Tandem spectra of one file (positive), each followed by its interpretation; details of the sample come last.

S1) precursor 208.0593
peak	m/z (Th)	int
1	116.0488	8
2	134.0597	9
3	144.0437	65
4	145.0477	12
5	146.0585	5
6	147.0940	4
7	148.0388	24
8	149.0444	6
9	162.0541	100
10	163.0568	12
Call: Main product ions: 162.0541 C9H8NO2+, 148.0388 C8H6NO2+, 144.0437 C9H6NO+. Ion C10H10NO4+, likely [M+H]+ of C10H9NO4; structure open. Retention time: 0.9 min.
Possible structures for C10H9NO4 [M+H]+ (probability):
- 2-(7-hydroxy-2-oxo-1,3-dihydroindol-3-yl)acetic acid, O=C(O)CC1C(=O)Nc2c(O)cccc21, p=0.14
- 2-(6-hydroxy-2-oxo-1,3-dihydroindol-3-yl)acetic acid, O=C(O)CC1C(=O)Nc2cc(O)ccc21, p=0.05
- 2-(5-hydroxy-2-oxo-1,3-dihydroindol-3-yl)acetic acid, O=C(O)CC1C(=O)Nc2ccc(O)cc21 (in silico), p=0.03
- other, p=0.78

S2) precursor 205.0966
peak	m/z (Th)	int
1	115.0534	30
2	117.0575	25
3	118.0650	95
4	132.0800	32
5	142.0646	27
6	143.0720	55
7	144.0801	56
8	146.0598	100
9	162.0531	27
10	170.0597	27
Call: Peaks explained: 146.0598 C9H8NO+, 144.0801 C10H10N+, 142.0646 C10H8N+, 132.0800 C9H10N+, 118.0650 C8H8N+, 115.0534 C9H7+. Level 2: Tryptophan | C11H12N2O2 | [M+H]+ | NC(Cc1c[nH]c2ccccc12)C(=O)O. Retention time: 0.9 min.

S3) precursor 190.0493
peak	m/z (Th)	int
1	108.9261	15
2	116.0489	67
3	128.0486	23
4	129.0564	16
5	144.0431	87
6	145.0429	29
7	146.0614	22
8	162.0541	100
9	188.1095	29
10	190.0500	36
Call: The ion is C10H8NO3+. Retention time: 1.5 min.

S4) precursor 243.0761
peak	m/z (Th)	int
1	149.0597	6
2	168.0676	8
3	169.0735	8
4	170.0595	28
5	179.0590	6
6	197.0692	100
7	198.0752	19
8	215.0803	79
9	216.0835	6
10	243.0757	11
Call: Fragments: 215.0803 C12H11N2O2+, 197.0692 C12H9N2O+, 170.0595 C11H8NO+. Ion C13H11N2O3+, likely [M+H]+ of C13H10N2O3; structure open. Retention time: 2.6 min.
Possible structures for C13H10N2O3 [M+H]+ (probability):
- Cc1nc(C(=O)O)cc2c1[nH]c1ccc(O)cc12 (in silico), p=0.08
- 5-(6-hydroxy-1H-indol-3-yl)-1H-pyrrole-2-carboxylic acid, O=C(O)c1ccc(-c2c[nH]c3cc(O)ccc23)[nH]1, p=0.04
- Cc1nc(C(=O)O)cc2c1[nH]c1cc(O)ccc12 (in silico), p=0.03
- 5-(4-hydroxy-1H-indol-3-yl)-1H-pyrrole-2-carboxylic acid, O=C(O)c1ccc(-c2c[nH]c3cccc(O)c23)[nH]1, p=0.03
- other, p=0.82

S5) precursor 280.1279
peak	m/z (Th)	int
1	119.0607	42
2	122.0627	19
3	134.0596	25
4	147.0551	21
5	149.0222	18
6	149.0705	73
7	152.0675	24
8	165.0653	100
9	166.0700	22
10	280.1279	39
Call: The ion is C13H18N3O4+. Retention time: 2.7 min.
Possible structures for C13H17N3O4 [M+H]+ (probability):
- Cc1ncc(CO)c(C=NN2CCCC2C(=O)O)c1O (in silico), p=0.12
- other, p=0.88

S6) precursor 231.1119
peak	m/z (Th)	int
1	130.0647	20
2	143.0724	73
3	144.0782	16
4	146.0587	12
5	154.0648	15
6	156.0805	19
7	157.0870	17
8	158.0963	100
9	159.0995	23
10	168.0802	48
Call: Tetrahydroharman-3-carboxylic acid, C13H14N2O2, [M+H]+, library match (level 2). SMILES CC1NC(C(=O)O)Cc2c1[nH]c1ccccc21. Retention time: 2.8 min.

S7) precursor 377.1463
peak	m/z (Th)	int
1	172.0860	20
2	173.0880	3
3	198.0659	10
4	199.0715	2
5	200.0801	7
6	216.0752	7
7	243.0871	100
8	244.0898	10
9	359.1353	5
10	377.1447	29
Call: Formula C17H20N4O6, ion [M+H]+. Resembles Riboflavin (Cc1cc2nc3c(=O)[nH]c(=O)nc-3n(CC(O)C(O)C(O)CO)c2cc1C) but not peak for peak; possibly an isomer. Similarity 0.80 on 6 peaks. Retention time: 3.3 min.

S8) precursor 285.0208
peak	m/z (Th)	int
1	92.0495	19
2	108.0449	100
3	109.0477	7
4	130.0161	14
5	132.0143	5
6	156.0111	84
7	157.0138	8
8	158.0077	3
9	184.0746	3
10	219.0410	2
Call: Fragment formulas: 156.0111 C6H6NO2S+, 130.0161 C4H5ClN3+, 108.0449 C6H6NO+, 92.0495 C6H6N+. C10H9ClN4O2S, seen as [M+H]+; assigned to Sulfachloropyridazine, Nc1ccc(S(=O)(=O)Nc2ccc(Cl)nn2)cc1. Retention time: 3.6 min.
Possible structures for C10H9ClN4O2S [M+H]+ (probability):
- Sulfachloropyridazine, Nc1ccc(S(=O)(=O)Nc2ccc(Cl)nn2)cc1, p=0.90
- Sulfaclozine, Nc1ccc(S(=O)(=O)Nc2cncc(Cl)n2)cc1, p=0.04
- other, p=0.06

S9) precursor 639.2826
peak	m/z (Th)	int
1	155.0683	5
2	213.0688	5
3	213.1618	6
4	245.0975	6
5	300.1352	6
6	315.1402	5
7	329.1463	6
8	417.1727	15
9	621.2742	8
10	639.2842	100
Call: Assigned ions: 621.2742 C33H38FN4O7+, 213.0688 C17H9+. C33H40FN4O8+ fits the precursor and fragments; [M+H]+ of C33H39FN4O8. Structure not assigned. Retention time: 4.2 min.

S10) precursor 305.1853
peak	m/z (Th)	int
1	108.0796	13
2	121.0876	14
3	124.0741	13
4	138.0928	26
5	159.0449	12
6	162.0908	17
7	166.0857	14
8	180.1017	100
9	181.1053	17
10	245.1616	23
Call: The ion is C17H25N2O3+. Retention time: 4.6 min.

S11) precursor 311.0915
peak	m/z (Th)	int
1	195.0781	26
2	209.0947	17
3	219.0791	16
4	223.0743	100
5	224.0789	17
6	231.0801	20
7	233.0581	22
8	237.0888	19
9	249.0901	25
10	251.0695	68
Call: Fragment formulas: 251.0695 C16H11O3+, 249.0901 C17H13O2+, 233.0581 C16H9O2+, 223.0743 C15H11O2+. The ion is C18H15O5+. Retention time: 4.6 min.

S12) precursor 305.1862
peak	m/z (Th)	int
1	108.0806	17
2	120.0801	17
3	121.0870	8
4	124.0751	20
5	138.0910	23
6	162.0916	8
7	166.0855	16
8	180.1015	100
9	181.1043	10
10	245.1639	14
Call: The ion is C17H25N2O3+. Retention time: 4.6 min.

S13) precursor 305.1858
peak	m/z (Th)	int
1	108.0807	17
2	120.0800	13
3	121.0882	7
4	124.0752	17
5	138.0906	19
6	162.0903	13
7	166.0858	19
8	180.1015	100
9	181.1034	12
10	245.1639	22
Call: Peaks explained: 245.1639 C15H21N2O+, 180.1015 C10H14NO2+. The ion is C17H25N2O3+. Retention time: 4.7 min.

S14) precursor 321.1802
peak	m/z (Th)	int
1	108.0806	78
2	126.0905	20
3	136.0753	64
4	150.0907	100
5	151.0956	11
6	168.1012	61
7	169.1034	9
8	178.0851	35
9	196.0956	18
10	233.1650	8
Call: Ion C17H25N2O4+, likely [M+H]+ of C17H24N2O4; structure open. Retention time: 5.1 min.

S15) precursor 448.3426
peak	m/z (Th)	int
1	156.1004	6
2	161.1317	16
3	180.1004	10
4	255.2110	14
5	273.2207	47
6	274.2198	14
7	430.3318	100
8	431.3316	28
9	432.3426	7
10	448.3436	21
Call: The ion is C27H46NO4+. Class: Steroids and steroid derivatives. Retention time: 5.2 min.

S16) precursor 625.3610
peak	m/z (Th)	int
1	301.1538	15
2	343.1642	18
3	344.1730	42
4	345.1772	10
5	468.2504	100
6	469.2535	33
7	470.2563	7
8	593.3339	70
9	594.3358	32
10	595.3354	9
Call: Ion C34H49N4O7+, likely [M+H]+ of C34H48N4O7; structure open. Retention time: 5.3 min.

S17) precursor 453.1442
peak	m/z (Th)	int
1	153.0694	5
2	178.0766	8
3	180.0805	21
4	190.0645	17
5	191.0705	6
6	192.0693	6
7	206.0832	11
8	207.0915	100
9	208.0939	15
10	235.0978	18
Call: Fragment formulas: 207.0915 C14H11N2+, 190.0645 C14H8N+, 180.0805 C13H10N+. The ion is C22H22ClN6O3+. Retention time: 5.4 min.

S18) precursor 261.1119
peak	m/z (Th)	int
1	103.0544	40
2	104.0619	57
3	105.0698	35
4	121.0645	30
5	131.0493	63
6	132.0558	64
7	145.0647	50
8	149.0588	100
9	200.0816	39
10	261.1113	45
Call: Fragment formulas: 149.0588 C9H9O2+, 145.0647 C10H9O+, 131.0493 C9H7O+, 103.0544 C8H7+. The ion is C15H17O4+. Retention time: 5.4 min.

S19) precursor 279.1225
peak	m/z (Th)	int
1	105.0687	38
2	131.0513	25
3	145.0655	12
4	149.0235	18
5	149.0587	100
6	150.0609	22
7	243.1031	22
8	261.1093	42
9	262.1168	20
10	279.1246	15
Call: The ion is C15H19O5+. This ion alone may not settle the call. Retention time: 5.5 min.

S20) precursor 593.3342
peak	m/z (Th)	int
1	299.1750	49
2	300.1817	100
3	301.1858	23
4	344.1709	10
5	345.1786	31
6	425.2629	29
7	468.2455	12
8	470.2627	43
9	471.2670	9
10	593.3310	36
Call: Ion C33H45N4O6+, likely [M+H]+ of C33H44N4O6; structure open. Retention time: 5.8 min.
Possible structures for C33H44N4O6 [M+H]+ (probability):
- Urobilinogen, CCC1=C(C)C(Cc2[nH]c(Cc3[nH]c(CC4NC(=O)C(C)=C4CC)c(C)c3CCC(=O)O)c(CCC(=O)O)c2C)NC1=O, p=0.49
- CCC=C(C)C(Cc1[nH]c(C=C2N=C(CC3NC(=O)C(C)=C3CC)C(C)=C2CCC(=O)O)c(CCC(=O)O)c1C)NC=O, p=0.04
- other, p=0.47

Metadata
Organisms in the study include: Homo sapiens, Rattus norvegicus
MS platform: maXis
Preparation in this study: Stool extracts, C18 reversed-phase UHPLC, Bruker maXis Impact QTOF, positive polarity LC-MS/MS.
Material: stool
Method: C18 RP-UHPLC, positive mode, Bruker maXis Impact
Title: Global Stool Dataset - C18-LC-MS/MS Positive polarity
Tags: Stool
